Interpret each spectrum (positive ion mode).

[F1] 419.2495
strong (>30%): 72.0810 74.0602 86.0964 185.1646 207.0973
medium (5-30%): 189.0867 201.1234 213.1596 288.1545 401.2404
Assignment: Likely formula C18H34N4O7 ([M+H]+, ion C18H35N4O7+). Class: Polypeptides. Retention time: 0.6 min.
Annotated peaks: m/z 72.0810 C4H10N+; m/z 74.0602 C3H8NO+; m/z 86.0964 C5H12N+; m/z 185.1646 C10H21N2O+; m/z 189.0867 C7H13N2O4+; m/z 201.1234 C9H17N2O3+; m/z 207.0973 C7H15N2O5+; m/z 213.1596 C11H21N2O2+; m/z 288.1545 C12H22N3O5+; m/z 401.2404 C18H33N4O6+

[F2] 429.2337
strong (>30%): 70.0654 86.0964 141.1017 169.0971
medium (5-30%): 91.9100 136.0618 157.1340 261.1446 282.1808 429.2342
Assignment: Likely formula C19H32N4O7 ([M+H]+, ion C19H33N4O7+). Class: Polypeptides. Retention time: 1.0 min.
Annotated peaks: m/z 70.0654 C4H8N+; m/z 86.0964 C5H12N+; m/z 141.1017 C7H13N2O+; m/z 157.1340 C8H17N2O+; m/z 169.0971 C8H13N2O2+; m/z 261.1446 C11H21N2O5+; m/z 282.1808 C14H24N3O3+; m/z 429.2342 precursor
Candidates for C19H32N4O7 [M+H]+, with the chance of each: CC(C)CC(NC(=O)C(C)NC(=O)C1CCCN1)C(=O)NC(CCC(=O)O)C(=O)O (in silico), p=0.13; CCC(C)C(NC(=O)C(C)NC(=O)C1CCCN1)C(=O)NC(CCC(=O)O)C(=O)O (in silico), p=0.05; not listed, p=0.82

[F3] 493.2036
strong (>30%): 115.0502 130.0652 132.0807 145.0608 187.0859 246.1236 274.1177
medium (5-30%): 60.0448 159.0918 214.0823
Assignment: Likely formula C21H28N6O8 ([M+H]+, ion C21H29N6O8+). Class: Polypeptides. Retention time: 1.0 min.
Annotated peaks: m/z 60.0448 C2H6NO+; m/z 115.0502 C4H7N2O2+; m/z 130.0652 C9H8N+; m/z 132.0807 C9H10N+; m/z 145.0608 C5H9N2O3+; m/z 159.0918 C10H11N2+; m/z 187.0859 C11H11N2O+; m/z 214.0823 C8H12N3O4+; m/z 246.1236 C13H16N3O2+; m/z 274.1177 C14H16N3O3+
Candidates for C21H28N6O8 [M+H]+, with the chance of each: NC(CO)C(=O)NC(Cc1c[nH]c2ccccc12)C(=O)NCC(=O)NC(CO)C(=O)NCC(=O)O (in silico), p=0.06; NC(CO)C(=O)NC(Cc1c[nH]c2ccccc12)C(=O)NCC(=O)NCC(=O)NC(CO)C(=O)O (in silico), p=0.04; not listed, p=0.90

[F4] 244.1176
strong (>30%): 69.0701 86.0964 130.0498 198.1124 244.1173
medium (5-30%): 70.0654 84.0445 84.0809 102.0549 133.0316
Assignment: Ion formula C11H18NO5+; adduct and structure open. Class: Carboxylic acids and derivatives. Retention time: 0.9 min.
Annotated peaks: m/z 69.0701 C5H9+; m/z 70.0654 C4H8N+; m/z 84.0445 C4H6NO+; m/z 84.0809 C5H10N+; m/z 86.0964 C5H12N+; m/z 102.0549 C4H8NO2+; m/z 130.0498 C5H8NO3+; m/z 198.1124 C10H16NO3+; m/z 244.1173 precursor

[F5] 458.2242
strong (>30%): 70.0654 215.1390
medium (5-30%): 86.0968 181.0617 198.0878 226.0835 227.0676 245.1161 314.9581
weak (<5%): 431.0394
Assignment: Likely formula C19H31N5O8 ([M+H]+, ion C19H32N5O8+). Retention time: 0.7 min.
Annotated peaks: m/z 70.0654 C4H8N+; m/z 86.0968 C5H12N+; m/z 198.0878 C8H12N3O3+; m/z 215.1390 C10H19N2O3+

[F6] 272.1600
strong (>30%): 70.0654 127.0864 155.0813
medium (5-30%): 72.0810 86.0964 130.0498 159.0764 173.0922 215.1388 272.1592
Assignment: Ion formula C12H22N3O4+; adduct and structure open. Retention time: 0.5 min.
Annotated peaks: m/z 70.0654 C4H8N+; m/z 72.0810 C4H10N+; m/z 86.0964 C5H12N+; m/z 127.0864 C6H11N2O+; m/z 130.0498 C5H8NO3+; m/z 155.0813 C7H11N2O2+; m/z 159.0764 C6H11N2O3+; m/z 173.0922 C7H13N2O3+; m/z 215.1388 C10H19N2O3+; m/z 272.1592 precursor

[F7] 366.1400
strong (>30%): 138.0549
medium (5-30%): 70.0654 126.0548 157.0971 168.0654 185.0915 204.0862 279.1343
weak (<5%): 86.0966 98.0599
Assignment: [M+H-H2O]+ of C14H25NO11: Gal.beta.1-4GlcNAc, CC(=O)NC1C(O)OC(CO)C(OC2OC(CO)C(O)C(O)C2O)C1O, or an isomer much like it. Class: Organooxygen compounds. Retention time: 0.7 min.
Annotated peaks: m/z 70.0654 C4H8N+; m/z 86.0966 C5H12N+; m/z 98.0599 C5H8NO+; m/z 126.0548 C6H8NO2+; m/z 138.0549 C7H8NO2+; m/z 168.0654 C8H10NO3+; m/z 204.0862 C8H14NO5+
Candidates for C14H25NO11 [M+H-H2O]+, with the chance of each: Gal.beta.1-4GlcNAc, CC(=O)NC1C(O)OC(CO)C(OC2OC(CO)C(O)C(O)C2O)C1O, p=0.31; Glycan Lacto-N-biose, CC(=O)NC1C(O)OC(CO)C(O)C1OC1OC(CO)C(O)C(O)C1O, p=0.06; not listed, p=0.63

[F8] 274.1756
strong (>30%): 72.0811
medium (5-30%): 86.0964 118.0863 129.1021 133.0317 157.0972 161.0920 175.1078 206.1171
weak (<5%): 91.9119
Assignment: Likely formula C12H23N3O4 ([M+H]+, ion C12H24N3O4+). Retention time: 0.9 min.
Annotated peaks: m/z 72.0811 C4H10N+; m/z 86.0964 C5H12N+; m/z 118.0863 C5H12NO2+; m/z 129.1021 C6H13N2O+; m/z 157.0972 C7H13N2O2+; m/z 161.0920 C6H13N2O3+; m/z 175.1078 C7H15N2O3+
Candidates for C12H23N3O4 [M+H]+, with the chance of each: Val-Gly-Val, CC(C)C(N)C(=O)NCC(=O)NC(C(=O)O)C(C)C, p=0.50; not listed, p=0.50

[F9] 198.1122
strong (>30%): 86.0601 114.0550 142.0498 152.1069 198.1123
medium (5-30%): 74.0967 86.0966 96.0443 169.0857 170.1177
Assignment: Ion formula C10H16NO3+; adduct and structure open. Retention time: 1.0 min.
Annotated peaks: m/z 74.0967 C4H12N+; m/z 86.0601 C4H8NO+; m/z 86.0966 C5H12N+; m/z 96.0443 C5H6NO+; m/z 114.0550 C5H8NO2+; m/z 142.0498 C6H8NO3+; m/z 152.1069 C9H14NO+; m/z 169.0857 C9H13O3+; m/z 170.1177 C9H16NO2+; m/z 198.1123 precursor

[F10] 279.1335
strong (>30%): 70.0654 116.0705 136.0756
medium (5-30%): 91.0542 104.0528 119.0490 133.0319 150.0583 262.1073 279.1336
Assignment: Ion formula C14H19N2O4+; adduct and structure open. Class: Carboxylic acids and derivatives. Possibly formed in the source. Retention time: 0.6 min.
Annotated peaks: m/z 70.0654 C4H8N+; m/z 91.0542 C7H7+; m/z 116.0705 C5H10NO2+; m/z 119.0490 C8H7O+; m/z 136.0756 C8H10NO+; m/z 262.1073 C14H16NO4+; m/z 279.1336 precursor

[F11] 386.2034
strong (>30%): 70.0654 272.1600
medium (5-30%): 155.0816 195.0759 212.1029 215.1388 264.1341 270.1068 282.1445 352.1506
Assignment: Likely formula C16H27N5O6 ([M+H]+, ion C16H28N5O6+). Retention time: 0.6 min.
Annotated peaks: m/z 70.0654 C4H8N+; m/z 155.0816 C7H11N2O2+; m/z 195.0759 C9H11N2O3+; m/z 212.1029 C9H14N3O3+; m/z 215.1388 C10H19N2O3+; m/z 264.1341 C13H18N3O3+; m/z 272.1600 C12H22N3O4+; m/z 282.1445 C13H20N3O4+
Candidates for C16H27N5O6 [M+H]+, with the chance of each: CC(C)C(NC(=O)CNC(=O)C1CCCN1C(=O)C(N)CC(N)=O)C(=O)O (in silico), p=0.23; not listed, p=0.77

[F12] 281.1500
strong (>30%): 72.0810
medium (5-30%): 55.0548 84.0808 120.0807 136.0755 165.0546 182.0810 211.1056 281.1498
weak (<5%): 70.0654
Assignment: [M+H]+ of C14H20N2O4. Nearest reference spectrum Val-Tyr, CC(C)C(N)C(=O)NC(Cc1ccc(O)cc1)C(=O)O; the fit is partial, so an isomer is as likely. Belongs to Carboxylic acids and derivatives. Retention time: 0.6 min.
Annotated peaks: m/z 55.0548 C4H7+; m/z 72.0810 C4H10N+; m/z 136.0755 C8H10NO+; m/z 165.0546 C9H9O3+; m/z 182.0810 C9H12NO3+; m/z 281.1498 precursor

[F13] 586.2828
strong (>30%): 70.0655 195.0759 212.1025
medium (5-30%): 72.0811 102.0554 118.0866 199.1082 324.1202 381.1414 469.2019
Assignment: Likely formula C24H39N7O10 ([M+H]+, ion C24H40N7O10+). Class: Polypeptides. Retention time: 0.8 min.
Annotated peaks: m/z 70.0655 C4H8N+; m/z 72.0811 C4H10N+; m/z 102.0554 C4H8NO2+; m/z 118.0866 C5H12NO2+; m/z 195.0759 C9H11N2O3+; m/z 199.1082 C9H15N2O3+; m/z 212.1025 C9H14N3O3+; m/z 324.1202 C16H20O7+•; m/z 469.2019 C19H29N6O8+

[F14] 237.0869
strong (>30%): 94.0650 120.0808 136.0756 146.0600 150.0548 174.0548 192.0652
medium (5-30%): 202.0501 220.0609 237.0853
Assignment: Formylkynurenine, C11H12N2O4, [M+H]+, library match (level 2). SMILES c1ccc(NC=O)c(C(=O)CC(N)C(=O)O)c1. (Organic oxygen compounds / Organooxygen compounds). Retention time: 0.5 min.
Annotated peaks: m/z 94.0650 C6H8N+; m/z 136.0756 C8H10NO+; m/z 146.0600 C9H8NO+; m/z 150.0548 C8H8NO2+ (*C(=O)c1ccccc1NC=O); m/z 174.0548 C10H8NO2+; m/z 192.0652 C10H10NO3+; m/z 202.0501 C11H8NO3+; m/z 220.0609 C11H10NO4+; m/z 237.0853 precursor

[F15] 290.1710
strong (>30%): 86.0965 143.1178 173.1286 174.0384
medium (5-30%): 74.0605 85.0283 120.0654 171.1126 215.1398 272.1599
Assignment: Likely formula C12H23N3O5 ([M+H]+, ion C12H24N3O5+). Class: Carboxylic acids and derivatives. Retention time: 0.5 min.
Annotated peaks: m/z 74.0605 C3H8NO+; m/z 85.0283 C4H5O2+; m/z 86.0965 C5H12N+; m/z 120.0654 C4H10NO3+; m/z 143.1178 C7H15N2O+; m/z 171.1126 C8H15N2O2+; m/z 173.1286 C8H17N2O2+; m/z 215.1398 C10H19N2O3+; m/z 272.1599 C12H22N3O4+
Candidates for C12H23N3O5 [M+H]+, with the chance of each: Leu-Ser-Ala, CC(C)CC(N)C(=O)NC(CO)C(=O)NC(C)C(=O)O, p=0.08; Ser-Leu-Ala, CC(C)CC(NC(=O)C(N)CO)C(=O)NC(C)C(=O)O, p=0.07; Gly-Leu-Thr, CC(C)CC(NC(=O)CN)C(=O)NC(C(=O)O)C(C)O, p=0.06; not listed, p=0.79

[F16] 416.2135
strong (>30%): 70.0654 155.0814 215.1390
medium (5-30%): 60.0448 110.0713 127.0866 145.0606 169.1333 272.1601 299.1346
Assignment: Likely formula C17H29N5O7 ([M+H]+, ion C17H30N5O7+). Class: Polypeptides. Retention time: 0.5 min.
Annotated peaks: m/z 60.0448 C2H6NO+; m/z 70.0654 C4H8N+; m/z 110.0713 C5H8N3+; m/z 127.0866 C6H11N2O+; m/z 145.0606 C5H9N2O3+; m/z 155.0814 C7H11N2O2+; m/z 169.1333 C9H17N2O+; m/z 215.1390 C10H19N2O3+; m/z 272.1601 C12H22N3O4+; m/z 299.1346 C12H19N4O5+
Candidates for C17H29N5O7 [M+H]+, with the chance of each: CC(C)C(NC(=O)C1CCCN1C(=O)CNC(=O)CNC(=O)C(N)CO)C(=O)O (in silico), p=0.17; CC(C)C(NC(=O)C1CCCN1C(=O)CNC(=O)C(CO)NC(=O)CN)C(=O)O (in silico), p=0.05; not listed, p=0.78

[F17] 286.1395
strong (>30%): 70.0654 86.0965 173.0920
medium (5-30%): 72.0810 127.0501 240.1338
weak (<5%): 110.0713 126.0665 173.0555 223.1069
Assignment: Best ion formula, uncertain: C12H20N3O5+. Retention time: 0.7 min.
Annotated peaks: m/z 70.0654 C4H8N+; m/z 72.0810 C4H10N+; m/z 86.0965 C5H12N+; m/z 126.0665 C5H8N3O+; m/z 127.0501 C5H7N2O2+; m/z 173.0920 C7H13N2O3+; m/z 240.1338 C11H18N3O3+

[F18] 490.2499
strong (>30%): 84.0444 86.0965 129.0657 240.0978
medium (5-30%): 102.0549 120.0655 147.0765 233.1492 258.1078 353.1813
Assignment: Likely formula C20H35N5O9 ([M+H]+, ion C20H36N5O9+). Retention time: 0.6 min.
Annotated peaks: m/z 84.0444 C4H6NO+; m/z 86.0965 C5H12N+; m/z 102.0549 C4H8NO2+; m/z 120.0655 C4H10NO3+; m/z 129.0657 C5H9N2O2+; m/z 147.0765 C5H11N2O3+; m/z 233.1492 C10H21N2O4+; m/z 240.0978 C10H14N3O4+; m/z 258.1078 C10H16N3O5+

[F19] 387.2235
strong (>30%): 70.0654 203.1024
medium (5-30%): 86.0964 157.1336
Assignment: Likely formula C17H30N4O6 ([M+H]+, ion C17H31N4O6+). Class: Polypeptides. Retention time: 1.0 min.
Annotated peaks: m/z 70.0654 C4H8N+; m/z 86.0964 C5H12N+; m/z 157.1336 C8H17N2O+; m/z 203.1024 C8H15N2O4+

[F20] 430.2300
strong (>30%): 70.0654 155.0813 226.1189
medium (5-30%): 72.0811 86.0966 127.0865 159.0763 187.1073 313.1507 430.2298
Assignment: Likely formula C18H31N5O7 ([M+H]+, ion C18H32N5O7+). Class: Polypeptides. Retention time: 0.6 min.
Annotated peaks: m/z 70.0654 C4H8N+; m/z 72.0811 C4H10N+; m/z 86.0966 C5H12N+; m/z 127.0865 C6H11N2O+; m/z 155.0813 C7H11N2O2+; m/z 159.0763 C6H11N2O3+; m/z 187.1073 C8H15N2O3+; m/z 226.1189 C10H16N3O3+; m/z 313.1507 C13H21N4O5+; m/z 430.2298 precursor

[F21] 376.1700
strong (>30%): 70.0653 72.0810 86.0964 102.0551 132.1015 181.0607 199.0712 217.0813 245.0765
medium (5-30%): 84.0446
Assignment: Likely formula C15H25N3O8 ([M+H]+, ion C15H26N3O8+). Class: Polypeptides. Retention time: 1.0 min.
Annotated peaks: m/z 70.0653 C4H8N+; m/z 72.0810 C4H10N+; m/z 84.0446 C4H6NO+; m/z 86.0964 C5H12N+; m/z 102.0551 C4H8NO2+; m/z 132.1015 C6H14NO2+; m/z 181.0607 C8H9N2O3+; m/z 199.0712 C8H11N2O4+; m/z 217.0813 C8H13N2O5+; m/z 245.0765 C9H13N2O6+
Candidates for C15H25N3O8 [M+H]+, with the chance of each: Asp-Glu-Leu, CC(C)CC(NC(=O)C(CCC(=O)O)NC(=O)C(N)CC(=O)O)C(=O)O, p=0.10; Asp-Glu-Ile, CCC(C)C(NC(=O)C(CCC(=O)O)NC(=O)C(N)CC(=O)O)C(=O)O, p=0.07; Glu-Asp-Ile, CCC(C)C(NC(=O)C(CC(=O)O)NC(=O)C(N)CCC(=O)O)C(=O)O, p=0.04; not listed, p=0.79

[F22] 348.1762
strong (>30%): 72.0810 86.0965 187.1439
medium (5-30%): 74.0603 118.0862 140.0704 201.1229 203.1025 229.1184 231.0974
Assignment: Likely formula C14H25N3O7 ([M+H]+, ion C14H26N3O7+). Class: Polypeptides. Retention time: 0.5 min.
Annotated peaks: m/z 72.0810 C4H10N+; m/z 74.0603 C3H8NO+; m/z 86.0965 C5H12N+; m/z 118.0862 C5H12NO2+; m/z 140.0704 C7H10NO2+; m/z 187.1439 C9H19N2O2+; m/z 201.1229 C9H17N2O3+; m/z 203.1025 C8H15N2O4+; m/z 229.1184 C10H17N2O4+; m/z 231.0974 C9H15N2O5+

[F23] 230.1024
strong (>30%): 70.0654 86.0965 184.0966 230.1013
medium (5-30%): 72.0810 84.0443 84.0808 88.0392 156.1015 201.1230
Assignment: Likely formula C10H15NO5 ([M+H]+, ion C10H16NO5+). Class: Carboxylic acids and derivatives. Retention time: 0.5 min.
Annotated peaks: m/z 70.0654 C4H8N+; m/z 72.0810 C4H10N+; m/z 84.0443 C4H6NO+; m/z 84.0808 C5H10N+; m/z 86.0965 C5H12N+; m/z 88.0392 C3H6NO2+; m/z 156.1015 C8H14NO2+; m/z 184.0966 C9H14NO3+; m/z 230.1013 precursor

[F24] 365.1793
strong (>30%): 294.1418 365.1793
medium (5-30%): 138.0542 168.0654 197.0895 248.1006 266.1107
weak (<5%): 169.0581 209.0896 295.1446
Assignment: Likely formula C15H26N4O5 ([M+Na]+, ion C15H26N4NaO5+). Class: Polypeptides. Retention time: 0.5 min.
Annotated peaks: m/z 138.0542 C7H8NO2+; m/z 168.0654 C8H10NO3+; m/z 169.0581 C5H10N2NaO3+; m/z 197.0895 C7H14N2NaO3+; m/z 209.0896 C8H14N2NaO3+; m/z 248.1006 C10H15N3NaO3+; m/z 266.1107 C10H17N3NaO4+; m/z 294.1418 C12H21N3NaO4+; m/z 365.1793 precursor
Candidates for C15H26N4O5 [M+Na]+, with the chance of each: CC(NC(=O)C1CCCN1C(=O)CNC(=O)C(N)C(C)C)C(=O)O (in silico), p=0.22; not listed, p=0.78

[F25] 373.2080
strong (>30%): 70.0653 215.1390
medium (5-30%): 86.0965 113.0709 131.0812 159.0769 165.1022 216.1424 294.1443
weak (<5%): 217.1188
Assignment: Likely formula C16H28N4O6 ([M+H]+, ion C16H29N4O6+). Class: Polypeptides. Retention time: 0.6 min.
Annotated peaks: m/z 70.0653 C4H8N+; m/z 86.0965 C5H12N+; m/z 113.0709 C5H9N2O+; m/z 131.0812 C5H11N2O2+; m/z 159.0769 C6H11N2O3+; m/z 165.1022 C9H13N2O+; m/z 215.1390 C10H19N2O3+; m/z 217.1188 C9H17N2O4+; m/z 294.1443 C14H20N3O4+
Candidates for C16H28N4O6 [M+H]+, with the chance of each: CC(NC(=O)C(N)CO)C(=O)N1CCCC1C(=O)NC(C(=O)O)C(C)C (in silico), p=0.06; CC(N)C(=O)NC(CO)C(=O)N1CCCC1C(=O)NC(C(=O)O)C(C)C (in silico), p=0.06; not listed, p=0.88

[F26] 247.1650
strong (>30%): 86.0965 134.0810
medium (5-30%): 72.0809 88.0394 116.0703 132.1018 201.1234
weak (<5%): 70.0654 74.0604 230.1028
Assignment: Likely formula C11H22N2O4 ([M+H]+, ion C11H23N2O4+). Class: Carboxylic acids and derivatives. Retention time: 0.8 min.
Annotated peaks: m/z 72.0809 C4H10N+; m/z 86.0965 C5H12N+; m/z 88.0394 C3H6NO2+; m/z 116.0703 C5H10NO2+; m/z 132.1018 C6H14NO2+; m/z 134.0810 C5H12NO3+; m/z 201.1234 C9H17N2O3+

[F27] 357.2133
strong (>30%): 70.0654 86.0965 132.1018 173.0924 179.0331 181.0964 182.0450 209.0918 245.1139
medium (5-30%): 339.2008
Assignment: Likely formula C16H28N4O5 ([M+H]+, ion C16H29N4O5+). Retention time: 0.8 min.
Annotated peaks: m/z 70.0654 C4H8N+; m/z 86.0965 C5H12N+; m/z 132.1018 C6H14NO2+; m/z 173.0924 C7H13N2O3+; m/z 179.0331 C9H7O4+; m/z 181.0964 C9H13N2O2+; m/z 182.0450 C8H8NO4+; m/z 209.0918 C10H13N2O3+; m/z 245.1139 C10H17N2O5+

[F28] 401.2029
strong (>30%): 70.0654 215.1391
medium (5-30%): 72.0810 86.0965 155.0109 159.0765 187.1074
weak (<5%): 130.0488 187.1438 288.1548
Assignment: Likely formula C17H28N4O7 ([M+H]+, ion C17H29N4O7+). Class: Polypeptides. Retention time: 0.7 min.
Annotated peaks: m/z 70.0654 C4H8N+; m/z 72.0810 C4H10N+; m/z 86.0965 C5H12N+; m/z 159.0765 C6H11N2O3+; m/z 187.1074 C8H15N2O3+; m/z 215.1391 C10H19N2O3+; m/z 288.1548 C12H22N3O5+
Candidates for C17H28N4O7 [M+H]+, with the chance of each: CC(C)C(NC(=O)C1CCCN1C(=O)C(CCC(=O)O)NC(=O)CN)C(=O)O (in silico), p=0.13; not listed, p=0.87

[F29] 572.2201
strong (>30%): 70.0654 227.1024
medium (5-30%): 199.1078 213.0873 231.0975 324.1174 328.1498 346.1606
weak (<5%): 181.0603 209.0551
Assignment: Likely formula C23H33N5O12 ([M+H]+, ion C23H34N5O12+). Class: Polypeptides. Retention time: 0.6 min.
Annotated peaks: m/z 70.0654 C4H8N+; m/z 181.0603 C8H9N2O3+; m/z 199.1078 C9H15N2O3+; m/z 209.0551 C9H9N2O4+; m/z 213.0873 C9H13N2O4+; m/z 227.1024 C10H15N2O4+; m/z 231.0975 C9H15N2O5+; m/z 324.1174 C14H18N3O6+; m/z 328.1498 C14H22N3O6+; m/z 346.1606 C14H24N3O7+
Candidates for C23H33N5O12 [M+H]+, with the chance of each: CC(O)C(NC(=O)C(CCC(=O)O)NC(=O)C1CCCN1C(=O)C(CC(=O)O)NC(=O)C1CCC(=O)N1)C(=O)O (in silico), p=0.20; not listed, p=0.80

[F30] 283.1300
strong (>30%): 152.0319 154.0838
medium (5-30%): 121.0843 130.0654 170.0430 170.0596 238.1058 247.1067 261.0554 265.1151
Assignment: No annotation. Retention time: 1.0 min.

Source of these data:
Organism or sample type: Mus musculus
Acquired on: Q Exactive
Study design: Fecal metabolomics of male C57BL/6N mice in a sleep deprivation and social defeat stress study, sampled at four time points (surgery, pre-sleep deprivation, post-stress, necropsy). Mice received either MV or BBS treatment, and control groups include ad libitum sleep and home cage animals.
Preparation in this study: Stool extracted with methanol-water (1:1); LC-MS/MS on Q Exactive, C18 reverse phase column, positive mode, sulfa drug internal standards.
Time: necropsy
Strain: C57BL/6N
Sleep: sleep deprivation
Method: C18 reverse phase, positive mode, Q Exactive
Treatment: MV
Material: stool
Latitude and longitude as deposited: 42.06 N, 87.67 W
Extract: methanol-water (1:1)
Title: ONR Primary - Stool
